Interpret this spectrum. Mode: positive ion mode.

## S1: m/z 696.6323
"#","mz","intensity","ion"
"1","59.0622","27",""
"2","107.0864","14","C8H11+"
"3","109.1015","15","C8H13+"
"4","133.1012","15","C10H13+"
"5","135.1160","22","C10H15+"
"6","137.1327","12","C10H17+"
"7","147.1161","13","C11H15+"
"8","149.1322","20","C11H17+"
"9","161.1321","16","C12H17+"
"10","163.1466","15",""
"11","187.1496","13",""
"12","189.1631","16","C14H21+"
"13","191.1771","14",""
"14","201.1612","22",""
"15","203.1783","34","C15H23+"
"16","215.1778","19","C16H23+"
"17","217.1952","16","C16H25+"
"18","229.1943","13","C17H25+"
"19","231.2139","21",""
"20","257.2181","15",""
"21","269.2260","20","C20H29+"
"22","271.2419","11","C20H31+"
"23","283.2436","25",""
"24","285.2570","11","C21H33+"
"25","297.2636","14",""
"26","341.2861","12",""
"27","343.3014","15",""
"28","369.3513","19","C27H45+"
"29","407.3692","91","C30H47+"
"30","425.3755","101","C30H49O+"
"31","581.5375","76",""
"32","633.6273","21",""
"33","661.5947","96","C46H77O2+ loss of H2O + NH3"
"34","678.6787","24",""
"35","679.6036","133","C46H79O3+ loss of NH3"
"36","696.6288","999","precursor"
Assignment: Likely formula C46H78O3 ([M+NH4]+, ion C46H82NO3+). Observed at 529 s.

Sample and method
Organism or sample type: Homo sapiens
Dose: 200 µM oleate for 24 h
Medium: delipidated serum DMEM
Strain: HuH-7_Lok
Treatment: BSA-oleate
Genotype: GCKR knockdown (shRNA)
Material: HuH-7_Lok liver cell line cells
Project: Metabolomics Workbench ST000679 - GNPS - Functional genomics study on Non Alcoholic fatty liver disease (NAFLD) - part II
